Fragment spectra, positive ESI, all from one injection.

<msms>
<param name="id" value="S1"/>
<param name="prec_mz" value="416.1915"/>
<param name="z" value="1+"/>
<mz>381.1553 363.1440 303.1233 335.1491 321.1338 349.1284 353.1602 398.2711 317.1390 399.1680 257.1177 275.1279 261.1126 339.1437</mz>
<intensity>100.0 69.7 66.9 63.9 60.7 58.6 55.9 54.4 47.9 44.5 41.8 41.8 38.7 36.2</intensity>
<annotation>"C19H25O8+" "C19H23O7+" "C17H19O5+" "C18H23O6+" "C17H21O6+" "C18H21O7+" "C18H25O7+" "" "C18H21O5+" "" "C16H17O3+" "C16H19O4+" "" "C17H23O7+"</annotation>
</msms>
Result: Composition C19H30NO9+; not identified further. Estimated probability 1.00. Eluted at 5.5 min.

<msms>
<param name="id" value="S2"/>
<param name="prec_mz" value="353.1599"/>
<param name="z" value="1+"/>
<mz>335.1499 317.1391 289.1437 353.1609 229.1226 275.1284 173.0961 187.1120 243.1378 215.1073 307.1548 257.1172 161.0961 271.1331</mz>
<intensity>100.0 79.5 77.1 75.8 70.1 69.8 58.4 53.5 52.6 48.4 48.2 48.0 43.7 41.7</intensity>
<annotation>"C18H23O6+" "C18H21O5+" "C17H21O4+" "precursor" "C15H17O2+" "C16H19O4+" "C12H13O+" "C13H15O+" "C16H19O2+" "C14H15O2+" "C17H23O5+" "C16H17O3+" "C11H13O+" "C17H19O3+"</annotation>
</msms>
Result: Composition C18H25O7+; not identified further. Estimated probability 1.00. Eluted at 5.5 min.

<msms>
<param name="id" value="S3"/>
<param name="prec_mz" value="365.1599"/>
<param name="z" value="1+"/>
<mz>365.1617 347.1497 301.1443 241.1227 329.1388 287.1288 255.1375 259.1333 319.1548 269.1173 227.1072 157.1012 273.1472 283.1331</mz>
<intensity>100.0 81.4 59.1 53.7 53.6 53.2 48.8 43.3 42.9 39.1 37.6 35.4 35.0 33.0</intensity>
<annotation>"precursor" "C19H23O6+" "C18H21O4+" "C16H17O2+" "C19H21O5+" "C17H19O4+" "C17H19O2+" "C16H19O3+" "C18H23O5+" "C17H17O3+" "C15H15O2+" "C12H13+" "" "C18H19O3+"</annotation>
</msms>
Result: Composition C19H25O7+; not identified further. Estimated probability 1.00. Eluted at 5.6 min.

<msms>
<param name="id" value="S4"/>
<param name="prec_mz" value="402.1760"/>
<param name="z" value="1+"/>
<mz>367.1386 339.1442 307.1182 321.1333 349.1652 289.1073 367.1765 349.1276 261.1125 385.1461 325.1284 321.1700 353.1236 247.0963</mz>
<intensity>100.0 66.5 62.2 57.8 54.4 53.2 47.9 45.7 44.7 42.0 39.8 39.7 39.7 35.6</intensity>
<annotation>"C18H23O8+" "C17H23O7+" "C16H19O6+" "C17H21O6+" "" "C16H17O5+" "" "C18H21O7+" "C15H17O4+" "" "C16H21O7+" "" "C17H21O8+" ""</annotation>
</msms>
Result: Likely formula C18H24O9 ([M+NH4]+, ion C18H28NO9+). Estimated probability 0.98. Eluted at 5.6 min.

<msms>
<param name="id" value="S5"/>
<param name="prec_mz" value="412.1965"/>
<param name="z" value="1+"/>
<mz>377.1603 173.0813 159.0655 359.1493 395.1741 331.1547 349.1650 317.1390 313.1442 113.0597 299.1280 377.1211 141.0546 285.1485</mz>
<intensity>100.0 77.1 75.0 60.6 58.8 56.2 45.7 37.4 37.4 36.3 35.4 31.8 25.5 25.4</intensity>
<annotation>"C20H25O7+" "C8H13O4+" "C7H11O4+" "C20H23O6+" "" "C19H23O5+" "C19H25O6+" "C18H21O5+" "C19H21O4+" "C6H9O2+" "C18H19O4+" "" "C7H9O3+" "C18H21O3+"</annotation>
</msms>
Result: Likely formula C20H26O8 ([M+NH4]+, ion C20H30NO8+). Estimated probability 0.98. Eluted at 5.6 min.

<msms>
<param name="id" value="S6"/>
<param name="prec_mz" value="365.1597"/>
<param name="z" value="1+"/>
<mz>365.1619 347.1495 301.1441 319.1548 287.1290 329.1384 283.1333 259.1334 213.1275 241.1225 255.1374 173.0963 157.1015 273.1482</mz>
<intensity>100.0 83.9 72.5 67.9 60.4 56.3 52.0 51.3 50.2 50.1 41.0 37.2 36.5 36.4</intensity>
<annotation>"precursor" "C19H23O6+" "C18H21O4+" "C18H23O5+" "" "C19H21O5+" "C18H19O3+" "C16H19O3+" "C15H17O+" "C16H17O2+" "C17H19O2+" "C12H13O+" "C12H13+" "C17H21O3+"</annotation>
</msms>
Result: Composition C19H25O7+; not identified further. Estimated probability 1.00. Eluted at 5.7 min.

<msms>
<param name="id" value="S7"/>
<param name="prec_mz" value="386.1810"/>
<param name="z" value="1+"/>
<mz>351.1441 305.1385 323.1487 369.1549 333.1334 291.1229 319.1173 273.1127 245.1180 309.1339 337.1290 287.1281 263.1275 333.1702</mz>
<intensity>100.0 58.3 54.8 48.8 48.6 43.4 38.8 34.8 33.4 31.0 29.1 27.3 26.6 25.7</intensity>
<annotation>"C18H23O7+" "C17H21O5+" "C17H23O6+" "C18H25O8+" "C18H21O6+" "C16H19O5+" "C17H19O6+" "C16H17O4+" "C15H17O3+" "C16H21O6+" "C17H21O7+" "C17H19O4+" "C15H19O4+" ""</annotation>
</msms>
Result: Composition C18H28NO8+; not identified further. Estimated probability 1.00. Eluted at 5.7 min.

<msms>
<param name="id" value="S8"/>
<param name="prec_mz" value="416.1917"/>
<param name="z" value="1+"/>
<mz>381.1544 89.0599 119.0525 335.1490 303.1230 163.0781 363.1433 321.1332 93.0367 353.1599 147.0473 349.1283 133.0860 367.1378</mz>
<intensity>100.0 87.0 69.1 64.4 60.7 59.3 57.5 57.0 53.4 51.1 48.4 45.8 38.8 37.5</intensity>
<annotation>"C19H25O8+" "C4H9O2+" "" "C18H23O6+" "C17H19O5+" "" "C19H23O7+" "C17H21O6+" "" "C18H25O7+" "" "C18H21O7+" "C6H13O3+" "C18H23O8+"</annotation>
</msms>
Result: Composition C19H30NO9+; not identified further. Estimated probability 1.00. Eluted at 5.7 min.

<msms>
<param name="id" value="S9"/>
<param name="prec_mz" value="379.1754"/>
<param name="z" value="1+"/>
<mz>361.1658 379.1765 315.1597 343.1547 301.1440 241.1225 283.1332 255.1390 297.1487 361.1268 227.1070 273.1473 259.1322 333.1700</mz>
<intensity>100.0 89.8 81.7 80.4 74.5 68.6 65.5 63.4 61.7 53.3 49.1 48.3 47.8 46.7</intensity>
<annotation>"C20H25O6+" "precursor" "C19H23O4+" "C20H23O5+" "C18H21O4+" "C16H17O2+" "C18H19O3+" "C17H19O2+" "C19H21O3+" "" "C15H15O2+" "" "C16H19O3+" "C19H25O5+"</annotation>
</msms>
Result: Likely formula C20H26O7 ([M+H]+, ion C20H27O7+). Estimated probability 0.90. Eluted at 5.7 min.

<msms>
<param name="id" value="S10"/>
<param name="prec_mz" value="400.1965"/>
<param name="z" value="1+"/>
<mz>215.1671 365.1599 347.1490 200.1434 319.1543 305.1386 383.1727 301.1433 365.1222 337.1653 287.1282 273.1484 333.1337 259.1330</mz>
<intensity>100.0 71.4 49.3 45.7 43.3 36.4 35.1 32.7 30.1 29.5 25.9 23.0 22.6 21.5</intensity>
<annotation>"C15H21N+•" "C19H25O7+" "C19H23O6+" "C14H18N+" "C18H23O5+" "C17H21O5+" "" "C18H21O4+" "" "C18H25O6+" "C17H19O4+" "C17H21O3+" "C18H21O6+" "C16H19O3+"</annotation>
</msms>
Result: Composition C19H30NO8+; not identified further. Estimated probability 1.00. Eluted at 5.7 min.

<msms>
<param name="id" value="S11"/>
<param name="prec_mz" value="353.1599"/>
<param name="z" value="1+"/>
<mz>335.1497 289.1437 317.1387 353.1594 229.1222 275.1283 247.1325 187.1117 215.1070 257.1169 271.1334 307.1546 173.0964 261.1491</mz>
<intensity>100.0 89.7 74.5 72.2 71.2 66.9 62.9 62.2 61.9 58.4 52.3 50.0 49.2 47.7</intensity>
<annotation>"C18H23O6+" "C17H21O4+" "C18H21O5+" "precursor" "C15H17O2+" "C16H19O4+" "C15H19O3+" "C13H15O+" "C14H15O2+" "C16H17O3+" "C17H19O3+" "C17H23O5+" "C12H13O+" "C16H21O3+"</annotation>
</msms>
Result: Composition C18H25O7+; not identified further. Estimated probability 1.00. Eluted at 5.7 min.

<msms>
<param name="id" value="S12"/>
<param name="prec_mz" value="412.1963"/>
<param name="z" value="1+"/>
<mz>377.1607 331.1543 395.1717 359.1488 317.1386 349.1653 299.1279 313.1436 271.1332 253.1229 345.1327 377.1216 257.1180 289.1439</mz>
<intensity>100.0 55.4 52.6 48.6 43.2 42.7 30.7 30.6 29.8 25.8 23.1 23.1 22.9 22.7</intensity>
<annotation>"C20H25O7+" "C19H23O5+" "" "C20H23O6+" "C18H21O5+" "C19H25O6+" "C18H19O4+" "C19H21O4+" "C17H19O3+" "C17H17O2+" "C19H21O6+" "" "" "C17H21O4+"</annotation>
</msms>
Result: Likely formula C20H26O8 ([M+NH4]+, ion C20H30NO8+). Estimated probability 0.97. Eluted at 5.8 min.

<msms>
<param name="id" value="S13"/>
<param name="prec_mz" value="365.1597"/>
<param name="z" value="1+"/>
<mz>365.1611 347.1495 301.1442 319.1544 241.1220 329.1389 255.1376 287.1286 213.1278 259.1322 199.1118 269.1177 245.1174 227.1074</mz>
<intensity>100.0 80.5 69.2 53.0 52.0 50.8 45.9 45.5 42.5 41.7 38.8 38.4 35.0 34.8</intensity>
<annotation>"precursor" "C19H23O6+" "C18H21O4+" "C18H23O5+" "C16H17O2+" "C19H21O5+" "C17H19O2+" "C17H19O4+" "C15H17O+" "C16H19O3+" "C14H15O+" "C17H17O3+" "C15H17O3+" "C15H15O2+"</annotation>
</msms>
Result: Composition C19H25O7+; not identified further. Estimated probability 1.00. Eluted at 5.8 min.

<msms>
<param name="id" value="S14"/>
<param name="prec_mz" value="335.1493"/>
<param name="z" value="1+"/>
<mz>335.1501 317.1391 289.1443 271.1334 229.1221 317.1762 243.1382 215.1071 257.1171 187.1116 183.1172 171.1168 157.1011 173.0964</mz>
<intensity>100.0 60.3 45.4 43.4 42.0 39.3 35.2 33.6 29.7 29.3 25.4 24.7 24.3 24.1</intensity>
<annotation>"precursor" "C18H21O5+" "C17H21O4+" "C17H19O3+" "C15H17O2+" "" "C16H19O2+" "C14H15O2+" "C16H17O3+" "C13H15O+" "C14H15+" "C13H15+" "C12H13+" "C12H13O+"</annotation>
</msms>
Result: Composition C18H23O6+; not identified further. Estimated probability 1.00. Eluted at 5.8 min.

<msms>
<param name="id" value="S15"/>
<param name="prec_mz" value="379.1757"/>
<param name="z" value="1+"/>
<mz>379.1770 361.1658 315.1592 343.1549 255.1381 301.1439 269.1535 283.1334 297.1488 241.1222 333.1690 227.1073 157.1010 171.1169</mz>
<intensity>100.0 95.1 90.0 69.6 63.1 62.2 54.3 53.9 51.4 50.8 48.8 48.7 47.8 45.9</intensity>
<annotation>"precursor" "C20H25O6+" "C19H23O4+" "C20H23O5+" "C17H19O2+" "C18H21O4+" "C18H21O2+" "C18H19O3+" "C19H21O3+" "C16H17O2+" "C19H25O5+" "C15H15O2+" "C12H13+" "C13H15+"</annotation>
</msms>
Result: Likely formula C20H26O7 ([M+H]+, ion C20H27O7+). Estimated probability 0.91. Eluted at 5.8 min.

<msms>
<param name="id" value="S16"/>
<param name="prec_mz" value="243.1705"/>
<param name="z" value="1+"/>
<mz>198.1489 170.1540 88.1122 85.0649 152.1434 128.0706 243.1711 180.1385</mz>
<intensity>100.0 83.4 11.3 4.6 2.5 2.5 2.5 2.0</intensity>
<annotation>"C11H20NO2+" "C10H20NO+" "C5H14N+" "C5H9O+" "" "" "precursor" ""</annotation>
</msms>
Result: Likely formula C12H22N2O3 ([M+H]+, ion C12H23N2O3+). Estimated probability 0.74. Eluted at 5.8 min.

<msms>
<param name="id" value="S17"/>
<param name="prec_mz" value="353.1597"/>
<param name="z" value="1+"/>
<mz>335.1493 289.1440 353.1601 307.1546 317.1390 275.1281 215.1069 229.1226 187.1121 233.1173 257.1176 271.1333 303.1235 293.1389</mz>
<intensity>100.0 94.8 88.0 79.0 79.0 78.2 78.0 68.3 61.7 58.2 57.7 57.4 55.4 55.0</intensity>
<annotation>"C18H23O6+" "C17H21O4+" "precursor" "C17H23O5+" "C18H21O5+" "C16H19O4+" "C14H15O2+" "C15H17O2+" "C13H15O+" "C14H17O3+" "C16H17O3+" "C17H19O3+" "C17H19O5+" "C16H21O5+"</annotation>
</msms>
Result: Composition C18H25O7+; not identified further. Estimated probability 1.00. Eluted at 5.8 min.

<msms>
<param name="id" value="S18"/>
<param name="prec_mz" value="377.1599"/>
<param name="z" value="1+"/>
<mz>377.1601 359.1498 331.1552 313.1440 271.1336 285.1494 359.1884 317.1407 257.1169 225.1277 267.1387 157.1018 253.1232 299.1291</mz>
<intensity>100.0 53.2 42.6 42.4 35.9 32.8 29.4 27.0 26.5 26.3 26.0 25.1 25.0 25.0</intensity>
<annotation>"precursor" "C20H23O6+" "C19H23O5+" "C19H21O4+" "C17H19O3+" "C18H21O3+" "" "" "C16H17O3+" "C16H17O+" "C18H19O2+" "C12H13+" "C17H17O2+" ""</annotation>
</msms>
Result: Composition C20H25O7+; not identified further. Estimated probability 1.00. Eluted at 5.9 min.

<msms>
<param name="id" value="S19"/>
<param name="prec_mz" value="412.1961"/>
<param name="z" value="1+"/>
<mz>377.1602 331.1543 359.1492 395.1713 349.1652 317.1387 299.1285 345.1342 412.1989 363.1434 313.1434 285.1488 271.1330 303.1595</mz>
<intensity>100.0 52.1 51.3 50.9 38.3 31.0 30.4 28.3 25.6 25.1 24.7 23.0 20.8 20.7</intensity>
<annotation>"C20H25O7+" "C19H23O5+" "C20H23O6+" "C20H27O8+" "C19H25O6+" "C18H21O5+" "C18H19O4+" "C19H21O6+" "precursor" "C19H23O7+" "C19H21O4+" "C18H21O3+" "C17H19O3+" "C18H23O4+"</annotation>
</msms>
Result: Likely formula C20H26O8 ([M+NH4]+, ion C20H30NO8+). Estimated probability 0.95. Eluted at 5.9 min.

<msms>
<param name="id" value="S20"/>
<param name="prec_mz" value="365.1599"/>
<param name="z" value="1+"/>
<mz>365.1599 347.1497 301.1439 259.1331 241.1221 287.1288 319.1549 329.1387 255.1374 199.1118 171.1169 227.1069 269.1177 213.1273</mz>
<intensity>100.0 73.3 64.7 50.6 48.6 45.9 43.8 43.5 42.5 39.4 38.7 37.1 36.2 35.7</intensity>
<annotation>"precursor" "C19H23O6+" "C18H21O4+" "C16H19O3+" "C16H17O2+" "C17H19O4+" "C18H23O5+" "C19H21O5+" "C17H19O2+" "C14H15O+" "C13H15+" "C15H15O2+" "C17H17O3+" "C15H17O+"</annotation>
</msms>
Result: Composition C19H25O7+; not identified further. Estimated probability 1.00. Eluted at 5.9 min.

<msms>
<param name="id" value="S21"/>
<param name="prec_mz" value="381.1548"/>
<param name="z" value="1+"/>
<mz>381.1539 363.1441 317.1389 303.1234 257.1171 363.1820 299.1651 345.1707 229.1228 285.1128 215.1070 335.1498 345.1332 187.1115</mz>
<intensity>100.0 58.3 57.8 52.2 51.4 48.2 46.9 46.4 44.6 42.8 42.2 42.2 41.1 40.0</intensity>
<annotation>"precursor" "C19H23O7+" "C18H21O5+" "C17H19O5+" "C16H17O3+" "" "" "" "C15H17O2+" "C17H17O4+" "C14H15O2+" "C18H23O6+" "C19H21O6+" "C13H15O+"</annotation>
</msms>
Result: Composition C19H25O8+; not identified further. Estimated probability 1.00. Eluted at 5.9 min.

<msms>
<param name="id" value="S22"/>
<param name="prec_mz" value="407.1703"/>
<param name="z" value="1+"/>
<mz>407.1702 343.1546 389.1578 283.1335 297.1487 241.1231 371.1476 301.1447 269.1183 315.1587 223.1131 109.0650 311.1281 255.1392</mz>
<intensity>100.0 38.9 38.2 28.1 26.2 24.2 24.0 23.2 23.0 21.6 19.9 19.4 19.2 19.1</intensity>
<annotation>"precursor" "C20H23O5+" "" "C18H19O3+" "C19H21O3+" "C16H17O2+" "" "" "C17H17O3+" "C19H23O4+" "" "C7H9O+" "C19H19O4+" ""</annotation>
</msms>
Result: Composition C21H27O8+; not identified further. Estimated probability 1.00. Eluted at 5.9 min.

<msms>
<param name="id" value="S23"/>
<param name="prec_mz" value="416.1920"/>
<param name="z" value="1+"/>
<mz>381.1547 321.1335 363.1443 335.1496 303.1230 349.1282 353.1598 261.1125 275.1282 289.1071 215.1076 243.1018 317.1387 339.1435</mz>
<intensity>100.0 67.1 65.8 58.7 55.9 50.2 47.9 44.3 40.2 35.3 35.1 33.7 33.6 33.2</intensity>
<annotation>"C19H25O8+" "C17H21O6+" "C19H23O7+" "C18H23O6+" "C17H19O5+" "C18H21O7+" "C18H25O7+" "" "C16H19O4+" "C16H17O5+" "C14H15O2+" "" "C18H21O5+" "C17H23O7+"</annotation>
</msms>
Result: Composition C19H30NO9+; not identified further. Estimated probability 1.00. Eluted at 5.9 min.

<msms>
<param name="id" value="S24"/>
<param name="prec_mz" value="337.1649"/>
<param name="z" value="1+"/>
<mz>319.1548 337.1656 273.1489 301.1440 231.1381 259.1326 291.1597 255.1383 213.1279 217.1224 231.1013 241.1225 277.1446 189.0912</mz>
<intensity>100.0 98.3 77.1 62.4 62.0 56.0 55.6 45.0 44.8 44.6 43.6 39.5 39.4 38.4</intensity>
<annotation>"C18H23O5+" "precursor" "C17H21O3+" "C18H21O4+" "C15H19O2+" "C16H19O3+" "C17H23O4+" "C17H19O2+" "C15H17O+" "C14H17O2+" "C14H15O3+" "C16H17O2+" "C16H21O4+" "C12H13O2+"</annotation>
</msms>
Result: Composition C18H25O6+; not identified further. Estimated probability 1.00. Eluted at 5.9 min.

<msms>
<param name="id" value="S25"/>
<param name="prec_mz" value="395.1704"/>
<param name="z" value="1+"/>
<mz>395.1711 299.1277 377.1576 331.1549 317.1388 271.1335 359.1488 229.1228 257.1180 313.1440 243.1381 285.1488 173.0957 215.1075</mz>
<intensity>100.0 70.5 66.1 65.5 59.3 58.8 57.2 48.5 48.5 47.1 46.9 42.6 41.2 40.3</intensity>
<annotation>"precursor" "C18H19O4+" "" "C19H23O5+" "C18H21O5+" "C17H19O3+" "C20H23O6+" "C15H17O2+" "C16H17O3+" "C19H21O4+" "C16H19O2+" "C18H21O3+" "C12H13O+" "C14H15O2+"</annotation>
</msms>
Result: Likely formula C20H26O8 ([M+H]+, ion C20H27O8+). Estimated probability 0.97. Eluted at 5.9 min.

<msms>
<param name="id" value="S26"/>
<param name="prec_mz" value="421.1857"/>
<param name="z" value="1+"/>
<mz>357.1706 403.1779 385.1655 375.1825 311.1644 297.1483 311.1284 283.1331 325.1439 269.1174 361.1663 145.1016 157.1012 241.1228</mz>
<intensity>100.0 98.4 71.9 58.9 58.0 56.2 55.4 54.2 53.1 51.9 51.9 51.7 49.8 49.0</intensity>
<annotation>"C21H25O5+" "" "C22H25O6+" "" "C20H23O3+" "C19H21O3+" "C19H19O4+" "C18H19O3+" "C20H21O4+" "C17H17O3+" "" "C11H13+" "C12H13+" "C16H17O2+"</annotation>
</msms>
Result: Likely formula C22H28O8 ([M+H]+, ion C22H29O8+). Estimated probability 0.91. Eluted at 5.9 min.

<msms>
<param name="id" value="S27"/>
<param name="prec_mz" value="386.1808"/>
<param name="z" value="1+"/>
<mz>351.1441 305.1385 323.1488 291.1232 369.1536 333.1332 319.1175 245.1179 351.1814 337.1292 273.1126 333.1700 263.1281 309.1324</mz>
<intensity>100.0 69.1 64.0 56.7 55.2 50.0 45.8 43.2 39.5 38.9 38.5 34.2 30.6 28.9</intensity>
<annotation>"C18H23O7+" "C17H21O5+" "C17H23O6+" "C16H19O5+" "C18H25O8+" "C18H21O6+" "C17H19O6+" "C15H17O3+" "" "C17H21O7+" "C16H17O4+" "" "C15H19O4+" ""</annotation>
</msms>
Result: Likely formula C18H24O8 ([M+NH4]+, ion C18H28NO8+). Estimated probability 0.99. Eluted at 6.0 min.

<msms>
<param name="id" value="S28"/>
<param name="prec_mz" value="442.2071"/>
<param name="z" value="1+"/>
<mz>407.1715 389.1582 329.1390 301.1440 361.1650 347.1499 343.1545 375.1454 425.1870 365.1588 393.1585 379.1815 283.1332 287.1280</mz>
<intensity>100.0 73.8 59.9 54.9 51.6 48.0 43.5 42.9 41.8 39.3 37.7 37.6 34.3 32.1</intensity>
<annotation>"C21H27O8+" "" "C19H21O5+" "C18H21O4+" "C20H25O6+" "C19H23O6+" "C20H23O5+" "C20H23O7+" "" "C19H25O7+" "" "" "C18H19O3+" ""</annotation>
</msms>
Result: Likely formula C21H28O9 ([M+NH4]+, ion C21H32NO9+). Estimated probability 0.97. Eluted at 6.0 min.

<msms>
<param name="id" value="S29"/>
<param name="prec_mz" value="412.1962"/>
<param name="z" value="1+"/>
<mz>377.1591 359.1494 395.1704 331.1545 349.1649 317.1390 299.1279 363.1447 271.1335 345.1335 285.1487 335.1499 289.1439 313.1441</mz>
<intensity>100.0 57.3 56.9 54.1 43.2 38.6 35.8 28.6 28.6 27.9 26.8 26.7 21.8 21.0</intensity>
<annotation>"C20H25O7+" "C20H23O6+" "C20H27O8+" "C19H23O5+" "C19H25O6+" "C18H21O5+" "C18H19O4+" "C19H23O7+" "C17H19O3+" "C19H21O6+" "C18H21O3+" "C18H23O6+" "C17H21O4+" "C19H21O4+"</annotation>
</msms>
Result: Likely formula C20H26O8 ([M+NH4]+, ion C20H30NO8+). Estimated probability 0.95. Eluted at 6.0 min.

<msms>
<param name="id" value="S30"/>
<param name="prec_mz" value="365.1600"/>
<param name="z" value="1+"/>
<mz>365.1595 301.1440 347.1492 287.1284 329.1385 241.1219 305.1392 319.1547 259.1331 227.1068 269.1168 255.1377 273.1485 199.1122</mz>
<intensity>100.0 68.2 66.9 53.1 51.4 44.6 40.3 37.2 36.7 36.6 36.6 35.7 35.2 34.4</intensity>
<annotation>"precursor" "C18H21O4+" "C19H23O6+" "C17H19O4+" "C19H21O5+" "C16H17O2+" "C17H21O5+" "C18H23O5+" "C16H19O3+" "C15H15O2+" "C17H17O3+" "C17H19O2+" "C17H21O3+" "C14H15O+"</annotation>
</msms>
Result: Composition C19H25O7+; not identified further. Estimated probability 1.00. Eluted at 6.0 min.

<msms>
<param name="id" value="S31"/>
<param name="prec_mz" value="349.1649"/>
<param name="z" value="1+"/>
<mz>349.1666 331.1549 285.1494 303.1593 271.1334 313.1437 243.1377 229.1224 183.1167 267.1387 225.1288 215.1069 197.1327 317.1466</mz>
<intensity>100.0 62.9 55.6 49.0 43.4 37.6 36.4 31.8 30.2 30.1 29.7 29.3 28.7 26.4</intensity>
<annotation>"precursor" "C19H23O5+" "C18H21O3+" "C18H23O4+" "C17H19O3+" "C19H21O4+" "C16H19O2+" "C15H17O2+" "C14H15+" "C18H19O2+" "" "C14H15O2+" "C15H17+" ""</annotation>
</msms>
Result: Composition C19H25O6+; not identified further. Estimated probability 1.00. Eluted at 6.0 min.

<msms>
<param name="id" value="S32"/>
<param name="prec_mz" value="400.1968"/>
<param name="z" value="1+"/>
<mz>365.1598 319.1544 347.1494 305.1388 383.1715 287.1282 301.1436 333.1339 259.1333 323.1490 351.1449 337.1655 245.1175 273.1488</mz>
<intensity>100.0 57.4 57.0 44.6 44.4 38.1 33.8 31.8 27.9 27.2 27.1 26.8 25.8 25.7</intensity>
<annotation>"C19H25O7+" "C18H23O5+" "C19H23O6+" "C17H21O5+" "C19H27O8+" "C17H19O4+" "C18H21O4+" "C18H21O6+" "C16H19O3+" "C17H23O6+" "C18H23O7+" "C18H25O6+" "" "C17H21O3+"</annotation>
</msms>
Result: Likely formula C19H26O8 ([M+NH4]+, ion C19H30NO8+). Estimated probability 0.97. Eluted at 6.0 min.

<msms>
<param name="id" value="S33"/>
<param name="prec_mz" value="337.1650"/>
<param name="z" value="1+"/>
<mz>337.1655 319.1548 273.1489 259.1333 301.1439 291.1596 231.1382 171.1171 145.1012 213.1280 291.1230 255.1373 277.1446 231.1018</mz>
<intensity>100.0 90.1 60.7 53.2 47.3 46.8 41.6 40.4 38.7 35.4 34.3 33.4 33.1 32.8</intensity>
<annotation>"precursor" "C18H23O5+" "C17H21O3+" "C16H19O3+" "C18H21O4+" "C17H23O4+" "C15H19O2+" "C13H15+" "C11H13+" "C15H17O+" "C16H19O5+" "C17H19O2+" "C16H21O4+" "C14H15O3+"</annotation>
</msms>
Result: Composition C18H25O6+; not identified further. Estimated probability 1.00. Eluted at 6.0 min.

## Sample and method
Source given for the study: environmental samples
Instrument: Q Exactive
Sample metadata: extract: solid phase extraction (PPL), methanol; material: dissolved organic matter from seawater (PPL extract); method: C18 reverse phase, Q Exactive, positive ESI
Dataset: Lab ETNP 2017 and 2018
Tags: DOM, marine metabolomes
Accession: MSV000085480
